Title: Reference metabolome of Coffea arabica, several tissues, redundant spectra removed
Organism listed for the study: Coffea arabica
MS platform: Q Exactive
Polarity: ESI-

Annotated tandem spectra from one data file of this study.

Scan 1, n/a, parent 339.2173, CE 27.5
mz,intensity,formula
59.0138,21,C2H3O2-
61.9882,6,
95.0502,7,C6H7O-
123.0817,8,C8H11O-
125.0967,10,C8H13O-
153.0913,11,
163.1128,7,C11H15O-
165.1290,8,C11H17O-
169.1238,8,C10H17O2-
183.0117,11,
199.1339,14,C11H19O3-
245.1904,29,
289.1808,100,C18H25O3- (loss of CH6O2)
307.1911,72,C18H27O4- (loss of CH4O)
308.1963,7,
324.1936,56,
325.1965,6,
339.2181,94,C19H31O5- (precursor)
Likely formula C19H32O5 ([M-H]-, ion C19H31O5-).

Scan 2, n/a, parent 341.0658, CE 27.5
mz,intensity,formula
109.0294,20,C6H5O2-
123.0452,18,C7H7O2-
133.0295,4,C8H5O2-
147.0452,6,C9H7O2-
151.0400,8,C8H7O3-
161.0243,4,C9H5O3-
177.0191,27,C9H5O4-
189.0191,70,
190.0265,17,
191.0347,13,C10H7O4-
203.0348,7,C11H7O4-
216.0061,9,
217.0138,36,
218.0192,4,
219.0295,14,C11H7O5-
231.0295,11,C12H7O5-
341.0662,100,C18H13O7- (precursor)
Likely formula C18H14O7 ([M-H]-, ion C18H13O7-).
Candidates for C18H14O7 [M-H]-, with the chance of each: O=c1ccc2c(O)cc3c(c2o1)CC(O)C(c1ccc(O)c(O)c1)O3 20%; Phyllocoumarin, O=c1ccc2c3c(c(O)cc2o1)CC(O)C(c1ccc(O)c(O)c1)O3 10%; something else 70%

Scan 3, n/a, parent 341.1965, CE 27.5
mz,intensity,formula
59.0138,7,C2H3O2-
71.0138,8,C3H3O2-
89.0244,6,C3H5O3-
141.0921,39,C8H13O2-
155.1077,39,C9H15O2-
171.1024,15,C9H15O3-
199.0974,13,C10H15O4-
217.1078,100,C10H17O5-
218.1113,5,
341.1958,5,C18H29O6- (precursor)
Likely formula C18H30O6 ([M-H]-, ion C18H29O6-).

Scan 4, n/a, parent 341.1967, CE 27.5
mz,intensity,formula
71.0501,8,C4H7O-
98.0373,8,
109.0659,35,C7H9O-
123.0813,9,C8H11O-
125.0971,26,C8H13O-
127.0764,20,C7H11O2-
127.1127,11,C8H15O-
171.1027,13,C9H15O3-
195.1021,8,C11H15O3-
199.0975,8,C10H15O4-
201.1131,100,C10H17O4-
209.1186,7,C12H17O3-
213.1129,68,C11H17O4-
251.1285,27,C14H19O4- (loss of C4H10O2)
287.1652,25,C18H23O3- (loss of 3 H2O)
305.1754,20,C18H25O4- (loss of 2 H2O)
323.1862,38,C18H27O5- (loss of H2O)
341.1965,74,C18H29O6- (precursor)
Likely formula C18H30O6 ([M-H]-, ion C18H29O6-).

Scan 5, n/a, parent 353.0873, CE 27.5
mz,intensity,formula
85.0294,5,
191.0559,100,C7H11O6-
192.0595,5,
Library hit: Chlorogenic Acid; C16H18O9; [M-H]-; C1C(OC(=O)C=Cc2ccc(O)c(O)c2)C(O)C(O)CC1(O)C(=O)O. Could also be 1-Caffeoylquinic acid (O=C(C=Cc1ccc(O)c(O)c1)OC1(C(=O)O)CC(O)C(O)C(O)C1).

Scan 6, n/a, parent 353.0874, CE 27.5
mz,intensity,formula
85.0295,7,C4H5O2-
134.0373,5,
135.0452,52,C8H7O2-
179.0349,54,C9H7O4- caffeate
191.0560,100,C7H11O6- quinate
192.0596,5,
353.0874,17,C16H17O9- (precursor)
C16H18O9, seen as [M-H]-. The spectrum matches Chlorogenic Acid, C1C(OC(=O)C=Cc2ccc(O)c(O)c2)C(O)C(O)CC1(O)C(=O)O (MSI level 2).

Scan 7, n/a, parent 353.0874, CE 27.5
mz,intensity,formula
85.0294,5,C4H5O2-
191.0559,100,C7H11O6-
192.0594,4,
Neutral formula C16H18O9 ([M-H]-); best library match Chlorogenic Acid, SMILES O(C(=O)C=Cc1ccc(O)c(O)c1)C1CC(O)(C(=O)O)CC(O)C1O. Could also be 1-Caffeoylquinic acid (O=C(C=Cc1ccc(O)c(O)c1)OC1(C(=O)O)CC(O)C(O)C(O)C1).

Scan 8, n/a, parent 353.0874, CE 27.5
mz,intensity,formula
85.0294,6,C4H5O2-
191.0559,100,C7H11O6-
192.0593,4,
Chlorogenic Acid, C16H18O9, [M-H]-, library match (level 2). SMILES C1(O)CC(O)(C(=O)O)CC(OC(=O)C=Cc2ccc(O)c(O)c2)C1O Could also be 1-Caffeoylquinic acid (O=C(C=Cc1ccc(O)c(O)c1)OC1(C(=O)O)CC(O)C(O)C(O)C1).

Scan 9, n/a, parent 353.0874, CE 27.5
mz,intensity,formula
85.0294,11,C4H5O2-
93.0346,5,C6H5O-
191.0560,100,C7H11O6-
192.0596,4,
[M-H]-, C16H18O9, O=C(C=Cc1ccc(O)c(O)c1)OC1CC(O)(C(=O)O)CC(O)C1O, Chlorogenic Acid [level 2] The isomer 1-Caffeoylquinic acid (O=C(C=Cc1ccc(O)c(O)c1)OC1(C(=O)O)CC(O)C(O)C(O)C1) fits about as well.

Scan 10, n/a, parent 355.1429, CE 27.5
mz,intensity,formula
59.0138,17,C2H3O2-
93.0346,7,C6H5O-
96.9601,100,HO4S-
135.0452,5,C8H7O2-
173.0455,4,C7H9O5-
187.0274,5,
191.0560,11,C7H11O6-
275.1861,8,C14H27O5- (loss of SO3)
293.1426,10,C13H25O5S- (loss of CH2O3)
295.1218,5,C12H23O6S- (loss of C2H4O2)
327.0983,6,
355.1429,74,C14H27O8S- (precursor)
Likely formula C14H28O8S ([M-H]-, ion C14H27O8S-).

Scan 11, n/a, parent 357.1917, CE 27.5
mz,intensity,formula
59.0137,9,C2H3O2-
109.0658,26,C7H9O-
121.0659,16,C8H9O-
123.0816,40,C8H11O-
125.0973,26,C8H13O-
127.1127,9,C8H15O-
137.0609,24,C8H9O2-
167.0712,91,C9H11O3-
171.1026,44,C9H15O3-
201.1131,100,C10H17O4-
213.1128,9,C11H17O4-
229.1079,20,C11H17O5-
303.1600,19,C18H23O4- (loss of 3 H2O)
315.1805,8,
321.1703,81,C18H25O5- (loss of 2 H2O)
322.1741,11,
339.1823,11,C18H27O6- (loss of H2O)
357.1907,9,C18H29O7- (precursor)
Likely formula C18H30O7 ([M-H]-, ion C18H29O7-).

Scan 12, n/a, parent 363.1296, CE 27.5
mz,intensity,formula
59.0138,47,C2H3O2-
71.0138,37,C3H3O2-
72.9931,13,C2HO3-
75.0087,34,C2H3O3-
85.0295,47,C4H5O2-
87.0086,14,C3H3O3-
89.0245,12,C3H5O3-
95.0138,13,C5H3O2-
96.9601,14,
99.0087,21,C4H3O3-
113.0245,60,C5H5O3-
113.0608,69,C6H9O2-
135.0452,8,C8H7O2-
191.0558,11,C7H11O6-
249.0612,51,C9H13O8-
267.0720,90,C9H15O9- (loss of C6H8O)
345.1737,10,
363.1299,100,C15H23O10- (precursor)
Ion formula C15H23O10-; adduct and structure open.

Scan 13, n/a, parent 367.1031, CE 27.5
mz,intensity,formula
67.0189,5,C4H3O-
71.0137,6,C3H3O2-
85.0294,7,C4H5O2-
87.0087,7,C3H3O3-
93.0345,27,C6H5O-
101.0242,5,
111.0449,5,C6H7O2-
117.0345,7,C8H5O-
134.0373,75,C8H6O2-•
149.0608,5,C9H9O2-
173.0453,19,C7H9O5-
191.0559,100,C7H11O6- quinate
192.0597,5,
193.0503,79,C10H9O4-
194.0537,5,
235.1183,9,
367.1026,9,C17H19O9- (precursor)
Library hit: 3-O-Feruloylquinic acid; C17H20O9; [M-H]-; COc1cc(C=CC(=O)OC2CC(O)(C(=O)O)CC(O)C2O)ccc1O.

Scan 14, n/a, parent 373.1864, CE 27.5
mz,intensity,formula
59.0138,100,C2H3O2-
71.0139,9,C3H3O2-
85.0294,5,C4H5O2-
101.0244,7,C4H5O3-
161.0457,7,C6H9O5-
331.1763,5,C16H27O7- (loss of C2H2O)
Likely formula C18H30O8 ([M-H]-, ion C18H29O8-).

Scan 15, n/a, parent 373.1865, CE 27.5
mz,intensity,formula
59.0137,100,C2H3O2-
71.0138,8,C3H3O2-
113.0244,4,C5H5O3-
Likely formula C18H30O8 ([M-H]-, ion C18H29O8-).

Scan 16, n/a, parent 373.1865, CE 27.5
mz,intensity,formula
59.0138,100,C2H3O2-
71.0138,7,C3H3O2-
101.0243,4,C4H5O3-
331.1757,5,
Likely formula C18H30O8 ([M-H]-, ion C18H29O8-).

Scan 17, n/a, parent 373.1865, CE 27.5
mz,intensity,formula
59.0138,100,C2H3O2-
71.0138,5,C3H3O2-
Likely formula C18H30O8 ([M-H]-, ion C18H29O8-).

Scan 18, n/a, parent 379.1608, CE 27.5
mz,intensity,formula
59.0138,16,C2H3O2-
71.0138,14,C3H3O2-
75.0087,15,C2H3O3-
85.0294,16,C4H5O2-
87.0087,7,C3H3O3-
89.0244,4,C3H5O3-
95.0138,5,C5H3O2-
99.0087,9,C4H3O3-
113.0244,22,C5H5O3-
129.0921,100,C7H13O2-
130.0954,5,
249.0613,18,C9H13O8-
379.1606,86,C16H27O10- (precursor)
Likely formula C16H28O10 ([M-H]-, ion C16H27O10-).

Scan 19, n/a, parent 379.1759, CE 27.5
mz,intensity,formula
72.9931,100,C2HO3-
361.1654,24,C20H25O6- (loss of H2O)
Likely formula C20H28O7 ([M-H]-, ion C20H27O7-). Likely class: Prenol lipids.
Candidates for C20H28O7 [M-H]-, with the chance of each: C=C1C2CCC3C45C(=O)OC(O)(C(O)C4C(C)(C)CCC5O)C3(C1O)C2O 12%; something else 88%

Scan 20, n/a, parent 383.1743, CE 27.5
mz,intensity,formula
96.9601,100,HO4S-
285.2068,4,C16H29O4- (loss of H2O4S)
303.2174,13,C16H31O5- (loss of SO3)
383.1741,67,C16H31O8S- (precursor)
Likely formula C16H32O8S ([M-H]-, ion C16H31O8S-).

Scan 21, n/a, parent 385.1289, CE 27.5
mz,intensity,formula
83.0140,5,C4H3O2-
109.0295,4,C6H5O2-
121.0296,8,C7H5O2-
122.0373,13,C7H6O2-•
125.0247,9,C6H5O3-
137.0244,55,C7H5O3-
149.0244,7,C8H5O3-
150.0321,100,C8H6O3-•
164.0115,5,
165.0192,45,C8H5O4-
175.0397,5,C10H7O3-
179.0350,4,C9H7O4-
201.0554,6,C12H9O3-
259.0609,12,C14H11O5-
287.0559,18,C15H11O6- (loss of C6H10O)
288.0626,7,
Likely formula C21H22O7 ([M-H]-, ion C21H21O7-).

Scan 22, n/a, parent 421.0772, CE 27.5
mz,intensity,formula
258.0168,19,
259.0241,24,
271.0244,26,
272.0320,25,
273.0396,7,
285.0396,5,
301.0351,100,C15H9O7-
302.0385,9,
331.0456,68,C16H11O8- (loss of C3H6O3)
332.0490,9,
403.0668,13,C19H15O10- (loss of H2O)
421.0771,90,C19H17O11- (precursor)
[M-H]-, C19H18O11, O=c1c2cc(O)c(O)cc2oc2cc(O)c(C3OC(CO)C(O)C(O)C3O)c(O)c12, Mangiferin [level 2] Ambiguous: Isomangiferin (O=c1c2cc(O)c(O)cc2oc2c(C3OC(CO)C(O)C(O)C3O)c(O)cc(O)c12) fits too.

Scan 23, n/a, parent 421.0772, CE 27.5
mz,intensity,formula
258.0166,29,
259.0239,18,
271.0245,20,
272.0319,11,
273.0400,14,C14H9O6-
285.0402,6,C15H9O6-
301.0350,100,C15H9O7-
302.0389,9,
313.0350,11,C16H9O7-
331.0455,65,C16H11O8- (loss of C3H6O3)
332.0490,6,
421.0770,43,C19H17O11- (precursor)
[M-H]- of C19H18O11: Mangiferin, O=c1c2cc(O)c(O)cc2oc2cc(O)c(C3OC(CO)C(O)C(O)C3O)c(O)c12, or an isomer much like it.
Candidates for C19H18O11 [M-H]-, with the chance of each: Mangiferin, O=c1c2cc(O)c(O)cc2oc2cc(O)c(C3OC(CO)C(O)C(O)C3O)c(O)c12 44%; Isomangiferin, O=c1c2cc(O)c(O)cc2oc2c(C3OC(CO)C(O)C(O)C3O)c(O)cc(O)c12 15%; something else 41%

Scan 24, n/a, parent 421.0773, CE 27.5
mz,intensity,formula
59.0137,5,
109.0295,5,C6H5O2-
243.0296,5,C13H7O5-
258.0164,26,
259.0244,36,C13H7O6-
271.0246,34,
272.0320,31,
273.0386,9,
285.0404,9,C15H9O6-
298.0116,4,
301.0352,100,C15H9O7-
302.0387,9,
313.0348,6,
331.0455,65,C16H11O8- (loss of C3H6O3)
332.0495,5,
403.0660,10,
421.0773,63,C19H17O11- (precursor)
Level 2: Mangiferin | C19H18O11 | [M-H]- | O=c1c2cc(O)c(O)cc2oc2cc(O)c(C3OC(CO)C(O)C(O)C3O)c(O)c12 Ambiguous: Isomangiferin (O=c1c2cc(O)c(O)cc2oc2c(C3OC(CO)C(O)C(O)C3O)c(O)cc(O)c12) fits too.

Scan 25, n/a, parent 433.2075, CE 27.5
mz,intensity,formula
59.0138,100,C2H3O2-
191.0560,5,C7H11O6-
Ion formula C20H33O10-; adduct and structure open.

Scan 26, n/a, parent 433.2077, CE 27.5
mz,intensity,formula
59.0138,100,C2H3O2-
Ion formula C20H33O10-; adduct and structure open.

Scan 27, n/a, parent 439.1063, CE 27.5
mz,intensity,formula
79.9573,8,
96.9600,100,HO4S-
439.1064,37,C20H23O9S- (precursor)
Likely formula C20H24O9S ([M-H]-, ion C20H23O9S-).
Candidates for C20H24O9S [M-H]-, with the chance of each: COc1cc(C2Oc3c(OC)cc(CCCO)cc3C2COS(=O)(=O)O)ccc1O (in silico) 11%; COc1cc(C2c3cc(O)c(OC)cc3CC(CO)C2COS(=O)(=O)O)ccc1O 4%; something else 85%

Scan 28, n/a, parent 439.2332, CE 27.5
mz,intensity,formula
71.0138,60,C3H3O2-
96.9932,12,C4HO3-
115.0036,100,C4H3O4-
125.0969,4,C8H13O-
129.0191,7,C5H5O4-
199.0972,4,C10H15O4-
291.1960,14,
309.2068,92,C18H29O4-
310.2109,7,
345.2057,5,
363.2166,18,
407.2073,57,C22H31O7- (loss of CH4O)
408.2094,7,
Likely formula C23H36O8 ([M-H]-, ion C23H35O8-).

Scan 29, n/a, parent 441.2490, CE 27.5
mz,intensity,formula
59.0138,100,C2H3O2-
307.1912,5,C18H27O4-
Ion formula C23H37O8-; adduct and structure open.
